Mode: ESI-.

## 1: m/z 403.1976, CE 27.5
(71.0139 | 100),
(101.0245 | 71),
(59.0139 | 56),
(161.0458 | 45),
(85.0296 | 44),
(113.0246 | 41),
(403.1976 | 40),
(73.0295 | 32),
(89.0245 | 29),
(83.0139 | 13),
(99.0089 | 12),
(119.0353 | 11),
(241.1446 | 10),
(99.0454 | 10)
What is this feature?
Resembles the [M-H]- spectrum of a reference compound (CC(O)C=CC1C(C)C(OC2OC(CO)C(O)C(O)C2O)C(O)CC1(C)C, m/z 389.2181); the precursor differs by +O -H2. 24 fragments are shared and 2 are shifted. That gives C19H32O9 ([M-H]-). Probably CH2 oxidized to a carbonyl; the site is not known. Treat the relationship as a lead only.
Assigned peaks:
- 59.0139 C2H3O2-
- 71.0139 C3H3O2-
- 73.0295 C3H5O2-
- 83.0139 C4H3O2-
- 85.0296 C4H5O2-
- 89.0245 C3H5O3-
- 99.0089 C4H3O3-
- 101.0245 C4H5O3-
- 113.0246 C5H5O3-
- 119.0353 C4H7O4-
- 161.0458 C6H9O5-
- 241.1446 C13H21O4-
- 403.1976 C19H31O9- precursor

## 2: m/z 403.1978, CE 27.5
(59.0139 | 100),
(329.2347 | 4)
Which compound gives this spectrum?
Unassigned.

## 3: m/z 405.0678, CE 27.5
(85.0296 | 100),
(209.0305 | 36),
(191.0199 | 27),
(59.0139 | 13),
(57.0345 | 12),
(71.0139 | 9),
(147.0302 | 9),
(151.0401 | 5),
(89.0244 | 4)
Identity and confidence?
Formula only (level 4): C15H18O13, [M-H]-.
Assigned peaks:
- 57.0345 C3H5O-
- 59.0139 C2H3O2-
- 71.0139 C3H3O2-
- 85.0296 C4H5O2-
- 89.0244 C3H5O3-
- 147.0302 C5H7O5-
- 151.0401 C8H7O3-
- 191.0199 C6H7O7-
- 209.0305 C6H9O8-

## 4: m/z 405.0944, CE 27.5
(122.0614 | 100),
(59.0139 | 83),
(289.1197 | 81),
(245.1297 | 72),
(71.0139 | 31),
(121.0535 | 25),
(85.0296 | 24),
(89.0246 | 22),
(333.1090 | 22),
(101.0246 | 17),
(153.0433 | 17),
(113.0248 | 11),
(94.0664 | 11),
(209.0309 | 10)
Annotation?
Ion C18H17N2O9-; neutral C18H18N2O9, RDBE 11; structure open.
Assigned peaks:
- 59.0139 C2H3O2-
- 71.0139 C3H3O2-
- 85.0296 C4H5O2-
- 89.0246 C3H5O3-
- 94.0664 C6H8N-
- 101.0246 C4H5O3-
- 113.0248 C5H5O3-
- 121.0535 C7H7NO-•
- 122.0614 C7H8NO-
- 153.0433 C7H7NO3-•
- 209.0309 C6H9O8-
- 289.1197 C15H17N2O4-
- 333.1090 C16H17N2O6- (loss of C2O3)

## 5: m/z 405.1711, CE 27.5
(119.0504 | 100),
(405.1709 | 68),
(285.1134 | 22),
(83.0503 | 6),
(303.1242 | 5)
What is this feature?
The ion is C25H25O5-. Confidence 1.00.
Assigned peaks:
- 83.0503 C5H7O-
- 119.0504 C8H7O-
- 285.1134 C17H17O4-
- 303.1242 C17H19O5-
- 405.1709 C25H25O5- precursor

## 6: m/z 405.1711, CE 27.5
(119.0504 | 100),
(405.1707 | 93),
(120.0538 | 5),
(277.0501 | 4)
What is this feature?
Likely formula C25H26O5 ([M-H]-, ion C25H25O5-). Confidence 0.98.
Assigned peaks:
- 119.0504 C8H7O-
- 277.0501 C17H9O4-
- 405.1707 C25H25O5- precursor

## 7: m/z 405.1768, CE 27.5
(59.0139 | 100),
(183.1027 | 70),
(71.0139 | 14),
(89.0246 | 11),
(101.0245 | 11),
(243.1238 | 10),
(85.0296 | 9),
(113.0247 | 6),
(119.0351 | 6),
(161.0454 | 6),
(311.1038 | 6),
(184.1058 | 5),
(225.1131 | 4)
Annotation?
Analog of 12:4+3O fatty acyl hexoside (O=C(O)CC1CCC(=O)C1CC=CCCOC1OC(CO)C(O)C(O)C1O); mass difference +18.0106, +H2O. 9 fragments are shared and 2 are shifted. That gives C18H29O10-. Treat the relationship as a lead only. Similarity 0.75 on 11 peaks.
Assigned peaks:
- 59.0139 C2H3O2-
- 71.0139 C3H3O2-
- 85.0296 C4H5O2-
- 89.0246 C3H5O3-
- 101.0245 C4H5O3-
- 113.0247 C5H5O3-
- 119.0351 C4H7O4-
- 225.1131 C12H17O4-

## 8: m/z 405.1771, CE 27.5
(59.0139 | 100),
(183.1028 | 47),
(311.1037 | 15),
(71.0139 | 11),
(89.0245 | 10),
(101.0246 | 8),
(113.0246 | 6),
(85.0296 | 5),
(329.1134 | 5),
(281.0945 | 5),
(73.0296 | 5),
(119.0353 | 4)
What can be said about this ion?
The ion is C18H29O10-. Confidence 0.99.
Assigned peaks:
- 59.0139 C2H3O2-
- 71.0139 C3H3O2-
- 73.0296 C3H5O2-
- 85.0296 C4H5O2-
- 89.0245 C3H5O3-
- 101.0246 C4H5O3-
- 113.0246 C5H5O3-
- 119.0353 C4H7O4-
- 183.1028 C10H15O3-

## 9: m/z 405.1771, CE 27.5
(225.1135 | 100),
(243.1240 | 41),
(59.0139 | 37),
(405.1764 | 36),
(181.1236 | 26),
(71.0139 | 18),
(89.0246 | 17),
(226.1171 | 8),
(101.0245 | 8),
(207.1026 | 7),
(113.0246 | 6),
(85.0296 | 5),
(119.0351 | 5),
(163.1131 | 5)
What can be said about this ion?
The ion is C18H29O10-. Confidence 1.00.
Assigned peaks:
- 59.0139 C2H3O2-
- 71.0139 C3H3O2-
- 85.0296 C4H5O2-
- 89.0246 C3H5O3-
- 101.0245 C4H5O3-
- 113.0246 C5H5O3-
- 119.0351 C4H7O4-
- 163.1131 C11H15O-
- 181.1236 C11H17O2-
- 207.1026 C12H15O3-
- 225.1135 C12H17O4-
- 243.1240 C12H19O5-
- 405.1764 C18H29O10- precursor

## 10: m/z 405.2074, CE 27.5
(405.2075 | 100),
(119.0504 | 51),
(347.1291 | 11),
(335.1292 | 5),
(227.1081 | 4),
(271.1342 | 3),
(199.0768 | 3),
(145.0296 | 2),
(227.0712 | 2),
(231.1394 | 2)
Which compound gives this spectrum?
Likely formula C26H30O4 ([M-H]-, ion C26H29O4-). Confidence 1.00.
Assigned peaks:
- 119.0504 C8H7O-
- 145.0296 C9H5O2-
- 199.0768 C13H11O2-
- 227.0712 C14H11O3-
- 227.1081 C15H15O2-
- 231.1394 C15H19O2-
- 271.1342 C17H19O3-
- 335.1292 C21H19O4- (loss of C5H10)
- 347.1291 C22H19O4- (loss of C4H10)
- 405.2075 C26H29O4- precursor

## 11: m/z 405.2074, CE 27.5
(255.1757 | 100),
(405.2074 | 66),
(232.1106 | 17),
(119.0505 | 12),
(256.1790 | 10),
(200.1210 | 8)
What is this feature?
Tentative composition C26H29O4-. Confidence 0.76.
Structure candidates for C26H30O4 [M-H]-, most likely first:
- COc1ccc(C(=O)C=Cc2ccc(O)cc2)c(O)c1CC=C(C)CCC=C(C)C 0.12
- something else 0.88
Assigned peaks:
- 119.0505 C8H7O-
- 232.1106 C14H16O3-•
- 255.1757 C18H23O-
- 405.2074 C26H29O4- precursor

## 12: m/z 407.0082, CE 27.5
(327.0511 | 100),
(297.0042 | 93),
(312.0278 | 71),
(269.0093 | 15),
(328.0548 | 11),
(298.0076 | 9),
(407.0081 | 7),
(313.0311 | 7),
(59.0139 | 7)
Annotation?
Likely formula C17H12O10S ([M-H]-, ion C17H11O10S-). Confidence 0.98.
Assigned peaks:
- 59.0139 C2H3O2-
- 327.0511 C17H11O7- (loss of SO3)
- 407.0081 C17H11O10S- precursor

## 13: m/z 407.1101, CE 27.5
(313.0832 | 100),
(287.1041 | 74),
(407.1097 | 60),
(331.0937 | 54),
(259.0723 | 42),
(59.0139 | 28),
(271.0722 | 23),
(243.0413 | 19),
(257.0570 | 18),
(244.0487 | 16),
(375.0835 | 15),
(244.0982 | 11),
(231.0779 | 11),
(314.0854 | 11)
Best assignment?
Likely formula C18H20N2O9 ([M-H]-, ion C18H19N2O9-). Confidence 0.93.
Assigned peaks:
- 59.0139 C2H3O2-
- 231.0779 C12H11N2O3-
- 243.0413 C12H7N2O4-
- 244.0487 C12H8N2O4-•
- 244.0982 C14H14NO3-
- 257.0570 C13H9N2O4-
- 259.0723 C13H11N2O4-
- 271.0722 C14H11N2O4-
- 287.1041 C15H15N2O4-
- 313.0832 C16H13N2O5- (loss of C2H6O4)
- 331.0937 C16H15N2O6- (loss of C2H4O3)
- 375.0835 C17H15N2O8- (loss of CH4O)
- 407.1097 C18H19N2O9- precursor

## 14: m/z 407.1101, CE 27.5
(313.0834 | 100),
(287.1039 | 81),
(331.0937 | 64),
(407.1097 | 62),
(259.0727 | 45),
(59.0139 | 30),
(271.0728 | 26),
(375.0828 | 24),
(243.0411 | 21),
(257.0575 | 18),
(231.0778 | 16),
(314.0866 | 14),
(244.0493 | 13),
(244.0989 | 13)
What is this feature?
Likely formula C18H20N2O9 ([M-H]-, ion C18H19N2O9-). Confidence 0.93.
Assigned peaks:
- 59.0139 C2H3O2-
- 231.0778 C12H11N2O3-
- 243.0411 C12H7N2O4-
- 244.0493 C12H8N2O4-•
- 244.0989 C14H14NO3-
- 257.0575 C13H9N2O4-
- 259.0727 C13H11N2O4-
- 271.0728 C14H11N2O4-
- 287.1039 C15H15N2O4-
- 313.0834 C16H13N2O5- (loss of C2H6O4)
- 331.0937 C16H15N2O6- (loss of C2H4O3)
- 407.1097 C18H19N2O9- precursor

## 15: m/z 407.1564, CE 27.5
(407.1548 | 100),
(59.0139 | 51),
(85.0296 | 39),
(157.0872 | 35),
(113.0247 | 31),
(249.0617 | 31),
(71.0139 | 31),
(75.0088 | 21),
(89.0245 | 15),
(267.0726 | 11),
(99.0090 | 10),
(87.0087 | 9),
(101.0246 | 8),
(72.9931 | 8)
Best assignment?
The ion is C17H27O11-. Confidence 1.00.
Assigned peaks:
- 59.0139 C2H3O2-
- 71.0139 C3H3O2-
- 72.9931 C2HO3-
- 75.0088 C2H3O3-
- 85.0296 C4H5O2-
- 87.0087 C3H3O3-
- 89.0245 C3H5O3-
- 99.0090 C4H3O3-
- 101.0246 C4H5O3-
- 113.0247 C5H5O3-
- 157.0872 C8H13O3-
- 249.0617 C9H13O8-
- 267.0726 C9H15O9-
- 407.1548 C17H27O11- precursor

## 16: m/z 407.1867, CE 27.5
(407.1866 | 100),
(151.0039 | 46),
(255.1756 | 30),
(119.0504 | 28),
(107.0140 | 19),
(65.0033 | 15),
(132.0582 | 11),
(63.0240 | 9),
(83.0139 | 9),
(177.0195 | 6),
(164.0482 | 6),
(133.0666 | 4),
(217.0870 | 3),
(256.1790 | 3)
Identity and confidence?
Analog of 5,7-dihydroxy-2-[4-hydroxy-3-(3-methylbut-2-enyl)phenyl]-2,3-dihydrochromen-4-one (CC(C)=CCc1cc(C2CC(=O)c3c(O)cc(O)cc3O2)ccc1O); mass difference +68.0626, +C5H8. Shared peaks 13, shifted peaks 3. Ion C25H27O5-, neutral C25H28O5. Treat the relationship as a lead only.
Assigned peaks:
- 63.0240 C5H3-
- 65.0033 C4HO-
- 83.0139 C4H3O2-
- 119.0504 C8H7O-
- 132.0582 C9H8O-•
- 133.0666 C9H9O-
- 164.0482 C9H8O3-•
- 177.0195 C9H5O4-
- 255.1756 C18H23O-
- 407.1866 C25H27O5- precursor

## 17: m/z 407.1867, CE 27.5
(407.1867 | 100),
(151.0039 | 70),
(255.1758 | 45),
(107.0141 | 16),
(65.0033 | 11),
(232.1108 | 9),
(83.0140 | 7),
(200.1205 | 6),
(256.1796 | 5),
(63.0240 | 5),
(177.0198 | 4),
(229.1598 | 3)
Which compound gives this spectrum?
Level 3: related to the [M-H]- ion of 5,7-dihydroxy-2-[4-hydroxy-3-(3-methylbut-2-enyl)phenyl]-2,3-dihydrochromen-4-one, CC(C)=CCc1cc(C2CC(=O)c3c(O)cc(O)cc3O2)ccc1O, with +C5H8 (+68.0626 Da). (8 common, 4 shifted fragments) Formula C25H28O5, [M-H]-. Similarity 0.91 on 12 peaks.
Assigned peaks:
- 63.0240 C5H3-
- 65.0033 C4HO-
- 83.0140 C4H3O2-
- 177.0198 C9H5O4-
- 229.1598 C16H21O-
- 232.1108 C14H16O3-•
- 255.1758 C18H23O-
- 407.1867 C25H27O5- precursor

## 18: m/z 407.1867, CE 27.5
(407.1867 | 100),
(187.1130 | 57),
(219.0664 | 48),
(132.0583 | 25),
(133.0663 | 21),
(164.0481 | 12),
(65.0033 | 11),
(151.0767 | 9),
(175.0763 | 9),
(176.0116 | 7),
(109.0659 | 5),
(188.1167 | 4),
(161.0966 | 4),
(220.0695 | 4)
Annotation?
The ion is C25H27O5-. Class: Flavonoids. Confidence 1.00.
Assigned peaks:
- 65.0033 C4HO-
- 109.0659 C7H9O-
- 132.0583 C9H8O-•
- 133.0663 C9H9O-
- 151.0767 C9H11O2-
- 161.0966 C11H13O-
- 164.0481 C9H8O3-•
- 175.0763 C11H11O2-
- 187.1130 C13H15O-
- 219.0664 C12H11O4-
- 407.1867 C25H27O5- precursor

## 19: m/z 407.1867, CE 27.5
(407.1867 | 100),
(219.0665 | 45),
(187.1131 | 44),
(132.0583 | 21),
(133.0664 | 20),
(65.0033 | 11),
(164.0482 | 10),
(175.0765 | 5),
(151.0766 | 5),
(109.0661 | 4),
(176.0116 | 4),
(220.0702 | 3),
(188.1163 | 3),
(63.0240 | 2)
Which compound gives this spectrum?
The ion is C25H27O5-. Class: Flavonoids. Confidence 1.00.
Assigned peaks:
- 63.0240 C5H3-
- 65.0033 C4HO-
- 109.0661 C7H9O-
- 132.0583 C9H8O-•
- 133.0664 C9H9O-
- 151.0766 C9H11O2-
- 164.0482 C9H8O3-•
- 175.0765 C11H11O2-
- 187.1131 C13H15O-
- 219.0665 C12H11O4-
- 407.1867 C25H27O5- precursor

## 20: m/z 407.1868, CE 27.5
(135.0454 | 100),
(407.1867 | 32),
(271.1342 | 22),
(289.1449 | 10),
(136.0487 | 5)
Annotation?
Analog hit: Licocoumarone | COc1c(CC=C(C)C)c(O)cc2oc(-c3ccc(O)cc3O)cc12 | [M-H]- | delta +68.0626 | +C5H8. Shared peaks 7, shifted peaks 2. Likely C25H28O5, observed as [M-H]-.
Assigned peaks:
- 135.0454 C8H7O2-
- 271.1342 C17H19O3-
- 407.1867 C25H27O5- precursor

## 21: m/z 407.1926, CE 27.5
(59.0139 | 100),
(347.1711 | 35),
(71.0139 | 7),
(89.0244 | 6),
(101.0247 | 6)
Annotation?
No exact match. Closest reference: 2-(hydroxymethyl)-6-[[(1R,4S)-2,2,4-trimethyl-3-oxabicyclo[2.2.2]octan-5-yl]oxy]oxane-3,4,5-triol, CC1(C)OC2(C)CCC1CC2OC1OC(CO)C(O)C(O)C1O ([M+CH3COO]- 391.1974), shifted by +15.9949 (+O). (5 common, 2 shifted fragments) Likely C16H28O8, observed as [M+CH3COO]-. Reads as an extra oxygen (hydroxylated or oxidized form). The link is tentative.
Assigned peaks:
- 59.0139 C2H3O2-
- 71.0139 C3H3O2-
- 89.0244 C3H5O3-
- 101.0247 C4H5O3-
- 347.1711 C16H27O8- (loss of C2H4O2)

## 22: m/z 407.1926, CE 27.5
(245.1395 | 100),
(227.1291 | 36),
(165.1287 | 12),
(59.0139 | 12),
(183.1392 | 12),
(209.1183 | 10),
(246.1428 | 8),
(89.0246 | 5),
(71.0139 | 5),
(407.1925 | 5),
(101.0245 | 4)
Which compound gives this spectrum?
The ion is C18H31O10-. Class: Fatty Acyls. Confidence 1.00.
Assigned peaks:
- 59.0139 C2H3O2-
- 71.0139 C3H3O2-
- 89.0246 C3H5O3-
- 101.0245 C4H5O3-
- 165.1287 C11H17O-
- 183.1392 C11H19O2-
- 209.1183 C12H17O3-
- 227.1291 C12H19O4-
- 245.1395 C12H21O5-
- 407.1925 C18H31O10- precursor

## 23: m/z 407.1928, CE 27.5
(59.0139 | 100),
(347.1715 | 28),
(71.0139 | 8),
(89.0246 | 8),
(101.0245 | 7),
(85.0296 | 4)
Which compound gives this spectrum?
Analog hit: 2-(hydroxymethyl)-6-[[(1R,4S)-2,2,4-trimethyl-3-oxabicyclo[2.2.2]octan-5-yl]oxy]oxane-3,4,5-triol | CC1(C)OC2(C)CCC1CC2OC1OC(CO)C(O)C(O)C1O | [M+CH3COO]- | delta +15.9949 | +O. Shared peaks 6, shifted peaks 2. Likely C16H28O8, observed as [M+CH3COO]-. Most simply an extra oxygen (hydroxylated or oxidized form), position undetermined. The link is tentative.
Assigned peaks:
- 59.0139 C2H3O2-
- 71.0139 C3H3O2-
- 85.0296 C4H5O2-
- 89.0246 C3H5O3-
- 101.0245 C4H5O3-
- 347.1715 C16H27O8- (loss of C2H4O2)

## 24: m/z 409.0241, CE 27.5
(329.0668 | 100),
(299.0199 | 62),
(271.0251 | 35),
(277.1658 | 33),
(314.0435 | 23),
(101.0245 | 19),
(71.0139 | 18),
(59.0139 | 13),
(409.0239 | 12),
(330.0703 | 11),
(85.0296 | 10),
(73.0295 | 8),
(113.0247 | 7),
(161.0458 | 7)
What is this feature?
Likely formula C17H14O10S ([M-H]-, ion C17H13O10S-). Confidence 0.93.
Assigned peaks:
- 59.0139 C2H3O2-
- 71.0139 C3H3O2-
- 73.0295 C3H5O2-
- 85.0296 C4H5O2-
- 101.0245 C4H5O3-
- 113.0247 C5H5O3-
- 314.0435 C16H10O7-•
- 329.0668 C17H13O7- (loss of SO3)
- 409.0239 C17H13O10S- precursor

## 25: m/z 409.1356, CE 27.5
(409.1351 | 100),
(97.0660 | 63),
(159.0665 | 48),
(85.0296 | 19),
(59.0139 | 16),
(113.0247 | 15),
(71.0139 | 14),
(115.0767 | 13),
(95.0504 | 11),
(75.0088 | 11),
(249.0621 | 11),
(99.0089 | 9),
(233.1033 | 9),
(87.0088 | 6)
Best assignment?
Likely formula C16H26O12 ([M-H]-, ion C16H25O12-). Confidence 1.00.
Assigned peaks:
- 59.0139 C2H3O2-
- 71.0139 C3H3O2-
- 75.0088 C2H3O3-
- 85.0296 C4H5O2-
- 87.0088 C3H3O3-
- 95.0504 C6H7O-
- 97.0660 C6H9O-
- 99.0089 C4H3O3-
- 113.0247 C5H5O3-
- 115.0767 C6H11O2-
- 159.0665 C7H11O4-
- 233.1033 C10H17O6-
- 249.0621 C9H13O8-
- 409.1351 C16H25O12- precursor

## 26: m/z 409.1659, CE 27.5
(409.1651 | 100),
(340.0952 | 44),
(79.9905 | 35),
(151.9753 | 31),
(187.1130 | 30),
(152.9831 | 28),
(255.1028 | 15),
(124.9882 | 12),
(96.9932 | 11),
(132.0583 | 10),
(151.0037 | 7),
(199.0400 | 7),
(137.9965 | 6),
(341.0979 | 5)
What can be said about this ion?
Tentative composition C24H25O6-. Confidence 0.65.
Assigned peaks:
- 79.9905 C4O2-•
- 96.9932 C4HO3-
- 132.0583 C9H8O-•
- 187.1130 C13H15O-
- 199.0400 C12H7O3-
- 255.1028 C16H15O3-
- 340.0952 C19H16O6-•
- 409.1651 C24H25O6- precursor

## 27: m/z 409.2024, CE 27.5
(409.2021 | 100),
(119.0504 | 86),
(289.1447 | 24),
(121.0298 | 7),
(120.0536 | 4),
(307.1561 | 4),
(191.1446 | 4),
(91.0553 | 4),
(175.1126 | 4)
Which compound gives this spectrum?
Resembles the [M-H]- spectrum of isoxanthohumol (COc1cc(O)c(CC=C(C)C)c2c1C(=O)CC(c1ccc(O)cc1)O2, m/z 353.1394); the precursor differs by +C4H8. (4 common, 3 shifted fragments) Likely C25H30O5, observed as [M-H]-. Treat the relationship as a lead only. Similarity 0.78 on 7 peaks.
Assigned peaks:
- 119.0504 C8H7O-
- 121.0298 C7H5O2-
- 175.1126 C12H15O-
- 289.1447 C17H21O4-
- 307.1561 C17H23O5-
- 409.2021 C25H29O5- precursor

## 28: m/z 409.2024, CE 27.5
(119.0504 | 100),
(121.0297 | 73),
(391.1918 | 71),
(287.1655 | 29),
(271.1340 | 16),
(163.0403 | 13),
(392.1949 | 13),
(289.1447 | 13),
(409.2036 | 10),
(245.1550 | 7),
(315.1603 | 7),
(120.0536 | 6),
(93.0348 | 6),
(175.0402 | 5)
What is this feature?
The ion is C25H29O5-. Confidence 1.00.
Assigned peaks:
- 93.0348 C6H5O-
- 119.0504 C8H7O-
- 121.0297 C7H5O2-
- 163.0403 C9H7O3-
- 175.0402 C10H7O3-
- 245.1550 C16H21O2-
- 271.1340 C17H19O3-
- 287.1655 C18H23O3-
- 289.1447 C17H21O4-
- 315.1603 C19H23O4- (loss of C6H6O)
- 391.1918 C25H27O4- (loss of H2O)
- 409.2036 C25H29O5- precursor

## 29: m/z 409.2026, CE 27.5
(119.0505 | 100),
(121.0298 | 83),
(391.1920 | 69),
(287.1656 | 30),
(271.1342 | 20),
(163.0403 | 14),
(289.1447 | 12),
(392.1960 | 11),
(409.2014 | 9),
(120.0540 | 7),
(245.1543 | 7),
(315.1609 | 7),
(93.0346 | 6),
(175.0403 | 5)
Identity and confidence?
The ion is C25H29O5-. Confidence 1.00.
Assigned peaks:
- 93.0346 C6H5O-
- 119.0505 C8H7O-
- 121.0298 C7H5O2-
- 163.0403 C9H7O3-
- 175.0403 C10H7O3-
- 245.1543 C16H21O2-
- 271.1342 C17H19O3-
- 287.1656 C18H23O3-
- 289.1447 C17H21O4-
- 315.1609 C19H23O4- (loss of C6H6O)
- 391.1920 C25H27O4- (loss of H2O)
- 409.2014 C25H29O5- precursor

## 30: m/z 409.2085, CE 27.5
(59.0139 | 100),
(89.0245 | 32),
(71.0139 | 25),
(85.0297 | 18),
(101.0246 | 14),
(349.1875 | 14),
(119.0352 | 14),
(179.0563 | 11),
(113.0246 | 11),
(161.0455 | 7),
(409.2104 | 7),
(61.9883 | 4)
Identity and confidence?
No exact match. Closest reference: 2-(hydroxymethyl)-6-(6-hydroxy-6-methyl-3-propan-2-ylcyclohex-3-en-1-yl)oxyoxane-3,4,5-triol, CC(C)C1=CCC(C)(O)C(OC2OC(CO)C(O)C(O)C2O)C1 ([M+CH3COO]- 391.1974), shifted by +18.0106 (+H2O). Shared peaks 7, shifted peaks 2. Ion formula C18H33O10-. The scaffold is a hypothesis. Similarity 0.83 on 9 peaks.
Assigned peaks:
- 59.0139 C2H3O2-
- 71.0139 C3H3O2-
- 89.0245 C3H5O3-
- 101.0246 C4H5O3-
- 113.0246 C5H5O3-
- 119.0352 C4H7O4-
- 161.0455 C6H9O5-
- 179.0563 C6H11O6-
- 409.2104 C18H33O10- precursor

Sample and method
Study organism: Rhynchosia volubilis
MS platform: Q Exactive
Project: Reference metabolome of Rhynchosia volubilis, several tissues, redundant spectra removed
